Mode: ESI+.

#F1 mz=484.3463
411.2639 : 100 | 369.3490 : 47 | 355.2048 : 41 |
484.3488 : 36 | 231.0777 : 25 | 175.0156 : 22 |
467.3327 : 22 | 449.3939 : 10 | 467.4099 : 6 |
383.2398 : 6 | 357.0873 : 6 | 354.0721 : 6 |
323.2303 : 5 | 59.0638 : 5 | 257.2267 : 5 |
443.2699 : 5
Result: Not annotated. Retention 3.2 min.

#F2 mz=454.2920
454.2929 : 100 precursor | 313.2743 : 89 C19H37O3+ | 436.2834 : 28 C21H43NO6P+ loss of H2O |
282.2782 : 8 C18H36NO+ | 393.2371 : 8
Result: Lipid: LPE 16:0 (C21H44NO7P, [M+H]+). Retention 1.8 min.

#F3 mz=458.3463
441.3193 : 100 C25H45O6+ loss of NH3 | 458.3452 : 100 precursor | 315.1794 : 59 C16H27O6+ |
291.2293 : 11 | 121.0654 : 10 C8H9O+ | 165.0909 : 10 C10H13O2+ |
247.2041 : 8 | 133.0863 : 8 | 89.0603 : 6 |
209.1155 : 6
Result: Ion C25H48NO6+, likely [M+NH4]+ of C25H44O6; structure open. Retention 1.6 min.
Possible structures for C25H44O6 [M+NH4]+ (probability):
  0.50 CCCCCCC(C)(C)c1ccc(OCCOCCOCCOCCOCCO)cc1
  0.06 CCCCCCCCCc1ccc(OCCOCCOCCOCCOCCO)cc1
  0.04 CCC(C)CCC(CC)c1ccc(OCCOCCOCCOCCOCCO)cc1
  0.04 CCCCCC(C)(CC)c1ccc(OCCOCCOCCOCCOCCO)cc1
  0.36 none of these

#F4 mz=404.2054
387.1794 : 100 C22H27O6+ loss of NH3 | 105.0708 : 77 C8H9+ | 121.0652 : 60 C8H9O+ |
267.1226 : 33 C14H19O5+ | 404.2062 : 26 precursor | 147.0656 : 13 C6H11O4+ |
129.0547 : 11 C6H9O3+ | 93.0707 : 8 C7H9+ | 369.1681 : 7 C22H25O5+ loss of H2O + NH3 |
69.0354 : 7 | 281.1015 : 7 C14H17O6+
Result: Ion C22H30NO6+, likely [M+NH4]+ of C22H26O6; structure open. Retention 0.5 min.
Possible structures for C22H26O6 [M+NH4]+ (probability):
  0.47 Cc1ccc(C2OC3COC(c4ccc(C)cc4)OC3C(C(O)CO)O2)cc1
  0.06 Cc1cccc(C2OC3COC(c4cccc(C)c4)OC3C(C(O)CO)O2)c1
  0.05 Cc1ccccc1C1OC2COC(c3ccccc3C)OC2C(C(O)CO)O1
  0.04 Cc1ccc(C2OCC(C3OC(c4ccc(C)cc4)OC3C(O)CO)O2)cc1
  0.38 none of these

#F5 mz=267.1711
98.9850 : 100 H4O4P+ | 267.1706 : 29 precursor | 155.0462 : 22 C4H12O4P+ |
211.1092 : 19 C8H20O4P+ loss of C4H8 | 80.9751 : 4
Result: C12H27O4P, seen as [M+H]+; assigned to Tributyl phosphate, CCCCOP(=O)(OCCCC)OCCCC. Retention 1.1 min.
Possible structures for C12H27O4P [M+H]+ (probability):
  0.92 Tributyl phosphate, CCCCOP(=O)(OCCCC)OCCCC
  0.08 none of these

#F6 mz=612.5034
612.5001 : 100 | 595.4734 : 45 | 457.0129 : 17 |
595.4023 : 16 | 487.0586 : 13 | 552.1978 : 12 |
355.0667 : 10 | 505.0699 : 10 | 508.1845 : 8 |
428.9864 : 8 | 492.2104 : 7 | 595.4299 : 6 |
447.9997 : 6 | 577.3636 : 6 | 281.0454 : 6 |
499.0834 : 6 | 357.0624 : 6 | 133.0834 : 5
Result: No confident match or formula. Retention 3.4 min.

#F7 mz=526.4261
526.4285 : 100 precursor | 327.2009 : 37 C14H31O8+ | 509.3928 : 19 |
255.1604 : 13 C14H23O4+ | 133.0852 : 12 | 195.1371 : 10 C12H19O2+ |
89.0612 : 10 | 177.1097 : 6 | 332.2938 : 4 |
491.3559 : 2 | 315.2930 : 1
Result: Ion C27H60NO8+, likely [M+NH4]+ of C27H56O8; structure open. Retention 2.0 min.
Possible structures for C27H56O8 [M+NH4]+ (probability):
  0.12 CCCCCCCCCCCCCOCCOCCOCCOCCOCCOCCOCCO
  0.05 CCCCCCCCCCCC(C)OCCOCCOCCOCCOCCOCCOCCO (in silico)
  0.83 none of these

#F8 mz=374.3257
339.2882 : 100 C21H39O3+ loss of H2O + NH3 | 357.2991 : 83 C21H41O4+ loss of NH3 | 265.2523 : 60 C18H33O+ |
247.2414 : 27 C18H31+ | 283.2635 : 11 C18H35O2+ loss of C3H9NO2 | 135.1176 : 11 C10H15+ |
121.1012 : 9 C9H13+ | 374.3260 : 8 precursor | 81.0715 : 4 |
95.0862 : 4 C7H11+ | 149.1322 : 4 C11H17+ | 69.0718 : 4
Result: Lipid MG 18:1 (C21H40O4, [M+NH4]+); chains and positions are not fixed. Retention 2.9 min.

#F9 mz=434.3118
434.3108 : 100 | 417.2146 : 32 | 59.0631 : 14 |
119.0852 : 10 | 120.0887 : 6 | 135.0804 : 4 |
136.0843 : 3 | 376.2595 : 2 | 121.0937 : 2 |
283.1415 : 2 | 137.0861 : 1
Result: Not annotated. Retention 0.7 min.

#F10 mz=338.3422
338.3411 : 100 precursor | 321.3152 : 33 C22H41O+ loss of NH3 | 303.3045 : 19 C22H39+ loss of H2O + NH3 |
83.0863 : 7 C6H11+ | 69.0716 : 7 | 97.1018 : 7 C7H13+ |
135.1166 : 6 C10H15+ | 149.1320 : 5 C11H17+ | 57.0723 : 5 |
121.1011 : 5 C9H13+ | 95.0862 : 5 C7H11+ | 55.0568 : 4 |
81.0705 : 4 C6H9+ | 163.1477 : 3 C12H19+ | 71.0872 : 3 |
111.1166 : 3 C8H15+ | 114.0913 : 3 C6H12NO+ | 107.0851 : 3 C8H11+
Result: C22H43NO, seen as [M+H]+: FA 22:1 amide. Double-bond position and branching are not determined. Retention 4.5 min.

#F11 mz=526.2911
526.2902 : 100 precursor | 385.2728 : 40 C25H37O3+ | 508.2783 : 18 |
467.2715 : 4 | 354.2778 : 4
Result: Fragments are those of a lysophosphatidylethanolamine. Mass fits LPE 22:6, C27H44NO7P, as [M+H]+. Retention 1.4 min.

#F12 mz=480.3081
480.3065 : 100 precursor | 339.2892 : 61 C21H39O3+ | 462.2986 : 18 C23H45NO6P+ loss of H2O |
308.2951 : 5 C20H38NO+ | 419.2553 : 3 C21H40O6P+ loss of C2H7NO | 104.1071 : 2
Result: Fragments are those of a lysophosphatidylethanolamine. Mass fits LPE 18:1, C23H46NO7P, as [M+H]+. Double-bond position and branching are not determined. Retention 1.9 min.

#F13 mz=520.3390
520.3359 : 100 precursor | 184.0729 : 66 C5H15NO4P+ | 502.3273 : 48 C26H49NO6P+ loss of H2O |
104.1080 : 21 | 125.0000 : 8 C2H6O4P+ | 337.2733 : 6 C21H37O3+ |
86.0980 : 5 | 518.6733 : 5 | 258.1092 : 4 C8H21NO6P+ |
443.2535 : 4 C23H40O6P+ loss of C3H11NO | 166.0625 : 3 C5H13NO3P+
Result: LPC 18:2, C26H50NO7P, [M+H]+; lysophosphatidylcholine by its class-specific fragments. Retention 1.3 min.

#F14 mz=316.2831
281.2469 : 100 C18H33O2+ loss of H2O + NH3 | 299.2589 : 72 C18H35O3+ loss of NH3 | 263.2360 : 28 C18H31O+ loss of 2 H2O + NH3 |
245.2247 : 17 | 95.0854 : 10 C7H11+ | 155.1418 : 9 |
235.2415 : 9 C17H31+ loss of CH7NO3 | 123.1167 : 9 C9H15+ | 81.0709 : 8 |
316.2835 : 7 precursor | 83.0875 : 6 | 109.1012 : 5 C8H13+ |
121.0997 : 5 | 299.2180 : 5 | 137.1323 : 5 C10H17+ |
225.2060 : 5 | 163.1491 : 4 C12H19+ | 69.0712 : 4
Result: Ion C18H38NO3+, likely [M+NH4]+ of C18H34O3; structure open. Retention 1.1 min.
Possible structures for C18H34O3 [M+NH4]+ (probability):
  0.19 10-Oxooctadecanoic acid, CCCCCCCCC(=O)CCCCCCCCC(=O)O
  0.13 FA 18:1+1O, CCCCCCCCC1OC1CCCCCCCC(=O)O
  0.10 9-Oxooctadecanoic acid, CCCCCCCCCC(=O)CCCCCCCC(=O)O
  0.03 8-oxo-octadecanoic acid, CCCCCCCCCCC(=O)CCCCCCC(=O)O
  0.03 12-Oxooctadecanoic acid, CCCCCCC(=O)CCCCCCCCCCC(=O)O
  0.52 none of these

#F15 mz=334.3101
334.3103 : 100 precursor | 317.2828 : 65 C22H37O+ loss of NH3 | 67.0558 : 11 |
135.1159 : 10 C10H15+ | 81.0705 : 10 C6H9+ | 299.2825 : 9 |
95.0854 : 7 C7H11+ | 212.1956 : 7 | 123.1177 : 7 C9H15+ |
250.2119 : 7 | 149.1342 : 6 | 109.1012 : 6 C8H13+ |
107.0857 : 5 C8H11+ | 203.1797 : 5 C15H23+ | 289.2863 : 5 |
252.2402 : 4 | 247.2066 : 4 C17H27O+ loss of C5H13N | 133.1019 : 4 C10H13+
Result: Best ion formula, uncertain: C22H40NO+. Retention 3.3 min.

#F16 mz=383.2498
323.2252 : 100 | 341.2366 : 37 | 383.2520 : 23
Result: No annotation. Retention 3.3 min.

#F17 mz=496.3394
496.3362 : 100 precursor | 184.0732 : 84 C5H15NO4P+ | 478.3265 : 78 C24H49NO6P+ loss of H2O |
104.1081 : 28 | 313.2736 : 18 C19H37O3+ | 125.0006 : 13 C2H6O4P+ |
494.7509 : 9 | 258.1097 : 8 C8H21NO6P+ | 86.0981 : 8 |
419.2537 : 7 C21H40O6P+ loss of C3H11NO | 166.0627 : 6 C5H13NO3P+
Result: lysophosphatidylcholine; LPC 16:0; C24H50NO7P; [M+H]+. Retention 1.6 min.

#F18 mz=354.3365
354.3359 : 100 precursor | 337.3094 : 27 C22H41O2+ loss of NH3 | 319.2978 : 11 C22H39O+ loss of H2O + NH3 |
309.3145 : 4 C21H41O+ loss of CH3NO | 97.1014 : 4 C7H13+ | 95.0855 : 3 C7H11+ |
301.2887 : 3 C22H37+ loss of 2 H2O + NH3 | 81.0710 : 3 | 83.0870 : 3 |
57.0724 : 3 | 71.0872 : 3 | 69.0711 : 3 |
55.0562 : 2 | 103.0765 : 2 | 109.1016 : 2 C8H13+ |
123.1174 : 2 C9H15+ | 336.1855 : 2 | 121.1010 : 2 C9H13+
Result: Composition C22H44NO2+; not identified further. Retention 2.5 min.

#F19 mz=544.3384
544.3367 : 100 precursor | 184.0732 : 47 C5H15NO4P+ | 526.3270 : 23 C28H49NO6P+ loss of H2O |
104.1081 : 13 | 125.0001 : 3 C2H6O4P+ | 86.0976 : 3 |
542.5967 : 2
Result: Level 3: LPC 20:4 | C28H50NO7P | [M+H]+. Double-bond position and branching are not determined. Retention 1.4 min.

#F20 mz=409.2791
392.2535 : 100 C21H34N3O4+ loss of NH3 | 308.1958 : 37 C16H26N3O3+ | 374.2425 : 27 C21H32N3O3+ loss of H2O + NH3 |
409.2810 : 6 precursor | 207.1126 : 6 C11H15N2O2+ | 224.1391 : 5 C11H18N3O2+
Result: Best ion formula, uncertain: C21H37N4O4+. Retention 0.9 min.

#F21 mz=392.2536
392.2537 : 100 precursor | 308.1962 : 67 C16H26N3O3+ loss of C5H8O | 374.2430 : 52 C21H32N3O3+ loss of H2O |
207.1119 : 13 C11H15N2O2+ | 224.1374 : 13 | 57.0721 : 6 |
290.1844 : 4
Result: Best ion formula, uncertain: C21H34N3O4+. Retention 0.8 min.

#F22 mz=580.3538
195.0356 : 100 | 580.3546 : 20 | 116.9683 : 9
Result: Unknown. Retention 3.4 min.

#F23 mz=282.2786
282.2795 : 100 precursor | 265.2528 : 14 C18H33O+ loss of NH3 | 247.2431 : 12 C18H31+ loss of H2O + NH3 |
69.0713 : 5 | 149.1324 : 5 C11H17+ | 180.9788 : 4 |
83.0873 : 4 | 55.0571 : 4 | 97.1013 : 3 C7H13+ |
135.1162 : 3 C10H15+ | 95.0854 : 3 C7H11+ | 163.1462 : 3 |
57.0716 : 3 | 121.1023 : 3 | 71.0866 : 2 |
177.1653 : 2 | 81.0714 : 2 | 107.0859 : 2 C8H11+
Result: Ion C18H36NO+, likely [M+H]+ of C18H35NO; structure open. Class: Fatty Acyls. Retention 2.7 min.

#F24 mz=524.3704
524.3689 : 100 precursor | 506.3596 : 63 C26H53NO6P+ loss of H2O | 184.0733 : 61 C5H15NO4P+ |
104.1083 : 20 | 341.3045 : 13 C21H41O3+ | 125.0001 : 9 C2H6O4P+ |
522.6926 : 7 | 86.0983 : 6 | 258.1102 : 5 C8H21NO6P+ |
447.2856 : 5 C23H44O6P+ loss of C3H11NO | 166.0626 : 3 C5H13NO3P+
Result: Level 3: LPC 18:0 | C26H54NO7P | [M+H]+. Retention 2.4 min.

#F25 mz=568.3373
568.3364 : 100 precursor | 184.0733 : 48 C5H15NO4P+ | 550.3271 : 24 C30H49NO6P+ loss of H2O |
104.1080 : 12 | 124.9998 : 3 C2H6O4P+ | 86.0976 : 3 |
566.5144 : 2
Result: [M+H]+ of LPC 22:6, C30H50NO7P (rule-based lipid annotation). Retention 1.3 min.

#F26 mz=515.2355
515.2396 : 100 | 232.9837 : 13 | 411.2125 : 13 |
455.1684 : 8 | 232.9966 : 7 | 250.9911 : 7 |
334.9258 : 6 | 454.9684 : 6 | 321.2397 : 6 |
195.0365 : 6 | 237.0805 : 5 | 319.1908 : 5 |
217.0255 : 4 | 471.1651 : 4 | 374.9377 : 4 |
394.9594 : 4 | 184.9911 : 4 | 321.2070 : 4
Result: No confident match or formula. Retention 2.6 min.

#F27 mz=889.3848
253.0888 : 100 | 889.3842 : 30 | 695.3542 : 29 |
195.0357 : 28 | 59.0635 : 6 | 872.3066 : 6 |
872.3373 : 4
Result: No annotation. Retention 2.7 min.

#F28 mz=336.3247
336.3253 : 100 precursor | 319.3006 : 48 C22H39O+ loss of NH3 | 301.2914 : 21 |
135.1173 : 8 C10H15+ | 83.0848 : 6 C6H11+ | 240.2351 : 6 |
147.1164 : 6 C11H15+ | 109.1029 : 6 | 81.0713 : 5 |
67.0539 : 5 C5H7+ | 55.0577 : 4 | 139.1095 : 4 |
221.2219 : 4 | 224.2064 : 4 | 235.2439 : 4 |
69.0731 : 4 | 189.1595 : 4 | 121.1012 : 4 C9H13+
Result: Composition C22H42NO+; not identified further. Retention 4.1 min.

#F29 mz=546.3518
546.3512 : 100 precursor | 487.2785 : 95 C23H45NaO7P+ loss of C3H9N | 104.1080 : 11 C5H14NO+ |
341.3056 : 10 C21H41O3+ | 146.9816 : 5 C2H5NaO4P+
Result: C26H54NO7P, seen as [M+Na]+: LPC 18:0. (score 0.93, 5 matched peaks). Retention 2.4 min.

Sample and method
Sample origin: Mus musculus
Genotype: db/db diabetic
Material: Plasma
Method: positive ion mode
Health: diabetic
Data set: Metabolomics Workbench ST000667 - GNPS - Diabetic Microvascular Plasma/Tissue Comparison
